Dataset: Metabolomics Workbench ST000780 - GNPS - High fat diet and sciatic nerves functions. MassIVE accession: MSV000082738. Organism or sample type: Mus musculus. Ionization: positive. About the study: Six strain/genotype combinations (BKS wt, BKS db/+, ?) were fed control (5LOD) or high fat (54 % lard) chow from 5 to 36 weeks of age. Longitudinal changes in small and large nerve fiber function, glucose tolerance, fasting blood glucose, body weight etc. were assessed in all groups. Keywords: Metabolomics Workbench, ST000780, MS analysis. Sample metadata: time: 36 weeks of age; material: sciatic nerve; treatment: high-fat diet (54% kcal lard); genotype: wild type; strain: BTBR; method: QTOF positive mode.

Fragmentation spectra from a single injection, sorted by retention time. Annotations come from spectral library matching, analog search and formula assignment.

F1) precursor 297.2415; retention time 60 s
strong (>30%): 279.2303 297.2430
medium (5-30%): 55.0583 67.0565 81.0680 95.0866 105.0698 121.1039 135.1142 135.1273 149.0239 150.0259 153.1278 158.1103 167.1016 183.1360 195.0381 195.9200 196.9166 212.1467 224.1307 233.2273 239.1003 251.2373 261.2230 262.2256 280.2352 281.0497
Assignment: The ion is C18H33O3+. Estimated probability 1.00.
Assigned peaks: 105.0698 = C8H9+ loss of C10H24O3 | 153.1278 = C10H17O+ loss of C8H16O2 | 233.2273 = C17H29+ loss of CH2O2 + H2O | 251.2373 = C17H31O+ loss of CH2O2 | 261.2230 = C18H29O+ loss of 2 H2O | 279.2303 = C18H31O2+ loss of H2O | 297.2430 = C18H33O3+ precursor

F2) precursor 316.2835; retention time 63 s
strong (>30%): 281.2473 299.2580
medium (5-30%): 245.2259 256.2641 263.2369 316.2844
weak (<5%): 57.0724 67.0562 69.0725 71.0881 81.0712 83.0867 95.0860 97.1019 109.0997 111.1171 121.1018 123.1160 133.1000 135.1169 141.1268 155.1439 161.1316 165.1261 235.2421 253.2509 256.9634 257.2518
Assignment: C18H38NO3+; most likely C18H34O3 as [M+NH4]+. No structure assigned. Estimated probability 0.98.
Assigned peaks: 245.2259 = C18H29+ loss of H9NO3 | 256.2641 = C16H34NO+ loss of C2H4O2 | 263.2369 = C18H31O+ loss of 2 H2O + NH3 | 281.2473 = C18H33O2+ loss of H2O + NH3 | 299.2580 = C18H35O3+ loss of NH3 | 316.2844 = C18H38NO3+ precursor
Ranked candidates for C18H34O3 [M+NH4]+: 10-Oxooctadecanoic acid, CCCCCCCCC(=O)CCCCCCCCC(=O)O, p=19% | FA 18:1+1O, CCCCCCCCC1OC1CCCCCCCC(=O)O, p=13% | 9-Oxooctadecanoic acid, CCCCCCCCCC(=O)CCCCCCCC(=O)O, p=10% | 8-oxo-octadecanoic acid, CCCCCCCCCCC(=O)CCCCCCC(=O)O, p=3% | 12-Oxooctadecanoic acid, CCCCCCC(=O)CCCCCCCCCCC(=O)O, p=3% | other, p=52%

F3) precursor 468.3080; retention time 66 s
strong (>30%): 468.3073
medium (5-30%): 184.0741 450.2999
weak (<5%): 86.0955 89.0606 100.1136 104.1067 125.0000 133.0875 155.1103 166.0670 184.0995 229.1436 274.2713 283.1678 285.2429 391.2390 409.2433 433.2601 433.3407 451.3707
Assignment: Fragments are those of a lysophosphatidylcholine. Mass fits LPC 14:0, C22H46NO7P, as [M+H]+.
Assigned peaks: 86.0955 = C5H12N+ | 104.1067 = C5H14NO+ | 125.0000 = C2H6O4P+ | 184.0741 = C5H15NO4P+ | 283.1678 = C12H28O5P+ loss of C10H19NO2 | 285.2429 = C17H33O3+ loss of C5H14NO4P | 450.2999 = C22H45NO6P+ loss of H2O | 468.3073 = C22H47NO7P+ precursor

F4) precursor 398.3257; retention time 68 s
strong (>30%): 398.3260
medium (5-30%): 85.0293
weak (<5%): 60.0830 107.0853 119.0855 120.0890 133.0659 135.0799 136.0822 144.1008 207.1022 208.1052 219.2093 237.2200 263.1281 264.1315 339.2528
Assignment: acylcarnitine; CAR 16:1; C23H43NO4; [M+H]+.
Assigned peaks: 85.0293 = C4H5O2+ | 107.0853 = C8H11+ | 119.0855 = C9H11+ | 135.0799 = C9H11O+ | 207.1022 = C12H15O3+ loss of C11H29NO | 237.2200 = C16H29O+ loss of C7H15NO3 | 339.2528 = C20H35O4+ loss of C3H9N | 398.3260 = C23H44NO4+ precursor

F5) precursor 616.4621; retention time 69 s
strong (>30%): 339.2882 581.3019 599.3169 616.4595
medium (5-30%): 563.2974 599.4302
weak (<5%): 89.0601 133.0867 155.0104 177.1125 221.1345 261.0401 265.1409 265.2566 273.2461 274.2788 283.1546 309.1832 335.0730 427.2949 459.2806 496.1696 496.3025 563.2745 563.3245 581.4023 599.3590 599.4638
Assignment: Not annotated.

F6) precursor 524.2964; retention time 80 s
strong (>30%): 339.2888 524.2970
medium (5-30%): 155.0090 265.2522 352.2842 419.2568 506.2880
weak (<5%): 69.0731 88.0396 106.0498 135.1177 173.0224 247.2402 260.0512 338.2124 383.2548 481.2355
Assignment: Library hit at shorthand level: LPS 18:1 | C24H46NO9P | [M+H]+. (lysophosphatidylserine).
Assigned peaks: 88.0396 = C3H6NO2+ | 106.0498 = C3H8NO3+ | 265.2522 = C18H33O+ | 339.2888 = C21H39O3+ loss of C3H8NO6P | 352.2842 = C21H38NO3+ loss of C3H9O6P | 419.2568 = C21H40O6P+ loss of C3H7NO3 | 506.2880 = C24H45NO8P+ loss of H2O | 524.2970 = C24H47NO9P+ precursor

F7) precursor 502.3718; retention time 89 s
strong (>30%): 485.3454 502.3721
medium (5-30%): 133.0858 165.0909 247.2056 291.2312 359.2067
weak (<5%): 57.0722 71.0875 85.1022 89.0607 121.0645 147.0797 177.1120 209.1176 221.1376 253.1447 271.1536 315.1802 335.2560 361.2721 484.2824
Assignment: C27H52NO7+; most likely C27H48O7 as [M+NH4]+. No structure assigned. Class: Benzene and substituted derivatives. Estimated probability 0.90.
Assigned peaks: 121.0645 = C8H9O+ | 165.0909 = C10H13O2+ | 209.1176 = C12H17O3+ | 247.2056 = C17H27O+ | 359.2067 = C18H31O7+ loss of C9H21N | 485.3454 = C27H49O7+ loss of NH3 | 502.3721 = C27H52NO7+ precursor
Ranked candidates for C27H48O7 [M+NH4]+: CCCCCCC(C)(C)c1ccc(OCCOCCOCCOCCOCCOCCO)cc1, p=13% | CCCCCCCCCc1ccc(OCCOCCOCCOCCOCCOCCO)cc1, p=12% | other, p=75%

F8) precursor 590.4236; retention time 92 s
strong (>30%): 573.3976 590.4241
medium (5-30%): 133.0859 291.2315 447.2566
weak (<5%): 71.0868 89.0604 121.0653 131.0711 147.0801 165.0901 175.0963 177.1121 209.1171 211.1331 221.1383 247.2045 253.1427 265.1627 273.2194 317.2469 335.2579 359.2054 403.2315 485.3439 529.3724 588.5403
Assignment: C31H60NO9+; most likely C31H56O9 as [M+NH4]+. No structure assigned. Class: Phenol ethers. Estimated probability 0.95.
Assigned peaks: 121.0653 = C8H9O+ | 165.0901 = C10H13O2+ | 247.2045 = C17H27O+ | 291.2315 = C19H31O2+ | 447.2566 = C22H39O9+ loss of C9H21N | 573.3976 = C31H57O9+ loss of NH3 | 590.4241 = C31H60NO9+ precursor
Ranked candidates for C31H56O9 [M+NH4]+: CCCCCCCCCc1ccc(OCCOCCOCCOCCOCCOCCOCCOCCO)cc1, p=43% | CCCCCCC(C)(C)c1ccc(OCCOCCOCCOCCOCCOCCOCCOCCO)cc1, p=11% | CCCCC(CCCC)c1ccc(OCCOCCOCCOCCOCCOCCOCCOCCO)cc1, p=4% | CCC(C)CCC(CC)c1ccc(OCCOCCOCCOCCOCCOCCOCCOCCO)cc1, p=4% | other, p=38%

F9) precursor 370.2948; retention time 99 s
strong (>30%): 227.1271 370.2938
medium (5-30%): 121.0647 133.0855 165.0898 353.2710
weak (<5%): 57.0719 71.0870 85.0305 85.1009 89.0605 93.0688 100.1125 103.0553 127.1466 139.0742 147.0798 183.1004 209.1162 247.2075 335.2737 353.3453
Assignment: C21H40NO4+; most likely C21H36O4 as [M+NH4]+. No structure assigned. Estimated probability 0.99.
Assigned peaks: 121.0647 = C8H9O+ | 227.1271 = C12H19O4+ loss of C9H21N | 353.2710 = C21H37O4+ loss of NH3 | 370.2938 = C21H40NO4+ precursor
Ranked candidates for C21H36O4 [M+NH4]+: CCCCCCC(C)(C)c1ccc(OCCOCCOCCO)cc1, p=43% | 2-[2-[2-(4-nonylphenoxy)ethoxy]ethoxy]ethanol, CCCCCCCCCc1ccc(OCCOCCOCCO)cc1, p=3% | other, p=54%

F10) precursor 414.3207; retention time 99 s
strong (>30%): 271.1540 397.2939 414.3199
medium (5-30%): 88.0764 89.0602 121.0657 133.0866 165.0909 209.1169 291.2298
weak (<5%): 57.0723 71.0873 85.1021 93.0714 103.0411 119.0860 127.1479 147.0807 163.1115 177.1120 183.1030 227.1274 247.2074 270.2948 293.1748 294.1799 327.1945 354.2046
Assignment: The ion is C23H44NO5+. Estimated probability 1.00.
Assigned peaks: 121.0657 = C8H9O+ | 165.0909 = C10H13O2+ | 209.1169 = C12H17O3+ | 271.1540 = C14H23O5+ loss of C9H21N | 397.2939 = C23H41O5+ loss of NH3 | 414.3199 = C23H44NO5+ precursor

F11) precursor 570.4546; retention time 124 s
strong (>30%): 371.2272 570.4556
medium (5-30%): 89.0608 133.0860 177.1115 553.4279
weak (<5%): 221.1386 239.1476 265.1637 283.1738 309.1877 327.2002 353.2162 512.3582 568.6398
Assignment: C29H64NO9+; most likely C29H60O9 as [M+NH4]+. No structure assigned. Class: Organooxygen compounds. Estimated probability 0.96.
Assigned peaks: 133.0860 = C6H13O3+ | 177.1115 = C8H17O4+ | 327.2002 = C14H31O8+ | 371.2272 = C16H35O9+ loss of C13H29N | 553.4279 = C29H61O9+ loss of NH3 | 570.4556 = C29H64NO9+ precursor
Ranked candidates for C29H60O9 [M+NH4]+: CCCCCCCCCCCC(C)OCCOCCOCCOCCOCCOCCOCCOCCO, p=23% | CCCCCCCCCCCCCOCCOCCOCCOCCOCCOCCOCCOCCO, p=6% | CCCCCCC(CCCCCC)OCCOCCOCCOCCOCCOCCOCCOCCO (in silico), p=3% | other, p=68%

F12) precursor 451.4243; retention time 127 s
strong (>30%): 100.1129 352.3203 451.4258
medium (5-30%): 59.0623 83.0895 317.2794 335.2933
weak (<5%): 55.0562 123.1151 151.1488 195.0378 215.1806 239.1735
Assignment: C28H55N2O2+ fits the precursor and fragments; [M+H]+ of C28H54N2O2. Structure not assigned.
Assigned peaks: 100.1129 = C6H14N+ | 335.2933 = C22H39O2+ loss of C6H16N2 | 352.3203 = C22H42NO2+ loss of C6H13N | 451.4258 = C28H55N2O2+ precursor

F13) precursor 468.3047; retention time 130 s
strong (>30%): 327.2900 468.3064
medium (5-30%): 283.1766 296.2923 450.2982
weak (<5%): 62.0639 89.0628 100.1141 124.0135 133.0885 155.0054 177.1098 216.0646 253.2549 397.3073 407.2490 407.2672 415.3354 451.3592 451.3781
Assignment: Fragments are those of a lysophosphatidylethanolamine. Mass fits LPE 17:0, C22H46NO7P, as [M+H]+.
Assigned peaks: 327.2900 = C20H39O3+ loss of C2H8NO4P | 450.2982 = C22H45NO6P+ loss of H2O | 468.3064 = C22H47NO7P+ precursor

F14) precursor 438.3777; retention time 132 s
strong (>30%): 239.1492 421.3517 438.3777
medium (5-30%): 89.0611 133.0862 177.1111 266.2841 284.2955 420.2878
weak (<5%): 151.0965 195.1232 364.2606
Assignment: C23H52NO6+; most likely C23H48O6 as [M+NH4]+. No structure assigned. Class: Organooxygen compounds. Estimated probability 0.98.
Assigned peaks: 239.1492 = C10H23O6+ loss of C13H29N | 421.3517 = C23H49O6+ loss of NH3 | 438.3777 = C23H52NO6+ precursor
Ranked candidates for C23H48O6 [M+NH4]+: 2-[2-[2-[2-(2-tridecoxyethoxy)ethoxy]ethoxy]ethoxy]ethanol, CCCCCCCCCCCCCOCCOCCOCCOCCOCCO, p=20% | CCCCCCCCCCCC(C)OCCOCCOCCOCCOCCO (in silico), p=8% | CC(C)CC(C)CCCC(C)CCOCCOCCOCCOCCOCCO, p=3% | other, p=69%

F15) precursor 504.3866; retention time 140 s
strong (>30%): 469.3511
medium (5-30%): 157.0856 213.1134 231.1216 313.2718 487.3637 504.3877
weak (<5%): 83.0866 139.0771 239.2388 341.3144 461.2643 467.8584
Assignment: C27H54NO7+; most likely C27H50O7 as [M+NH4]+. No structure assigned. Class: Glycerolipids. Estimated probability 0.96.
Assigned peaks: 157.0856 = C8H13O3+ | 213.1134 = C11H17O4+ | 231.1216 = C11H19O5+ | 313.2718 = C19H37O3+ loss of C8H17NO4 | 469.3511 = C27H49O6+ loss of H2O + NH3 | 487.3637 = C27H51O7+ loss of NH3 | 504.3877 = C27H54NO7+ precursor

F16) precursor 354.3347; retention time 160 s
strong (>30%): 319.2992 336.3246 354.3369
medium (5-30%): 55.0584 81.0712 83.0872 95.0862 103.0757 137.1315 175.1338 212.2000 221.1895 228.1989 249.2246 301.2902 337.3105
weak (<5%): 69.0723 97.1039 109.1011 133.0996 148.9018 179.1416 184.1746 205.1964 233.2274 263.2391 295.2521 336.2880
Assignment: The ion is C22H44NO2+. Estimated probability 1.00.
Assigned peaks: 95.0862 = C7H11+ | 103.0757 = C5H11O2+ | 109.1011 = C8H13+ | 212.2000 = C13H26NO+ loss of C9H18O | 301.2902 = C22H37+ loss of 2 H2O + NH3 | 319.2992 = C22H39O+ loss of H2O + NH3 | 336.3246 = C22H42NO+ loss of H2O | 337.3105 = C22H41O2+ loss of NH3 | 354.3369 = C22H44NO2+ precursor

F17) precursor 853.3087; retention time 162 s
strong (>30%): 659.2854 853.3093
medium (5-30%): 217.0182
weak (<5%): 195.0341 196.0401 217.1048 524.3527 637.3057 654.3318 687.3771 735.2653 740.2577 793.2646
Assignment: Unassigned.

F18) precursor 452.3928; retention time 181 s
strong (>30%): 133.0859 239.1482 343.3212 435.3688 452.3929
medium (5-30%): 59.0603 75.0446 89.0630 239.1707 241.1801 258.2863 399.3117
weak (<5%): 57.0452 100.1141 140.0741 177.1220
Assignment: C24H54NO6+; most likely C24H50O6 as [M+NH4]+. No structure assigned. Class: Organooxygen compounds. Estimated probability 0.91.
Assigned peaks: 75.0446 = C3H7O2+ | 239.1482 = C10H23O6+ | 241.1801 = C14H25O3+ | 343.3212 = C21H43O3+ loss of C3H11NO3 | 435.3688 = C24H51O6+ loss of NH3 | 452.3929 = C24H54NO6+ precursor
Ranked candidates for C24H50O6 [M+NH4]+: CCCCCCCCCCCCCCOCCOCCOCCOCCOCCO, p=43% | CCCCCCCCCCCCC(C)OCCOCCOCCOCCOCCO (in silico), p=5% | other, p=52%

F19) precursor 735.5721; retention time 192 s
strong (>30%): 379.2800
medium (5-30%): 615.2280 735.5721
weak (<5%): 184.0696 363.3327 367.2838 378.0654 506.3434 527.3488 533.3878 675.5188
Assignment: The ion is C42H80NaO8+. Estimated probability 0.96.
Assigned peaks: 379.2800 = C21H40NaO4+ | 735.5721 = C42H80NaO8+ precursor

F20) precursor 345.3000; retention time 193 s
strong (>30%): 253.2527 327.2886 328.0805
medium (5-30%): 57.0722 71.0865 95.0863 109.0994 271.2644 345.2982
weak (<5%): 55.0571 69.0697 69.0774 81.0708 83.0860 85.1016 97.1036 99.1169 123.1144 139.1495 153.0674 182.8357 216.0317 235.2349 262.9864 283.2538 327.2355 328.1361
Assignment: The ion is C20H41O4+. Class: Glycerolipids. Estimated probability 1.00.
Assigned peaks: 71.0865 = C5H11+ | 81.0708 = C6H9+ | 95.0863 = C7H11+ | 253.2527 = C17H33O+ loss of C3H8O3 | 271.2644 = C17H35O2+ loss of C3H6O2 | 327.2886 = C20H39O3+ loss of H2O | 345.2982 = C20H41O4+ precursor

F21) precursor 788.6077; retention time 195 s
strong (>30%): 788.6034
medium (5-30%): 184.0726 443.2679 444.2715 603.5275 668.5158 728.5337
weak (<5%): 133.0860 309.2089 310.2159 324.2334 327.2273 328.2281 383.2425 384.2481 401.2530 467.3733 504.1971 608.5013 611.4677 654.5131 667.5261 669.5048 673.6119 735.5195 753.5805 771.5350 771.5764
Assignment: Unassigned.

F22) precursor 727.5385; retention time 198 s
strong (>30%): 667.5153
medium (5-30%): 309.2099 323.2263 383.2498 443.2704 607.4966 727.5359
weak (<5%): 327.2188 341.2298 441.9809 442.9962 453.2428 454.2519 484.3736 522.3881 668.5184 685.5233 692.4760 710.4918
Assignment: No annotation.
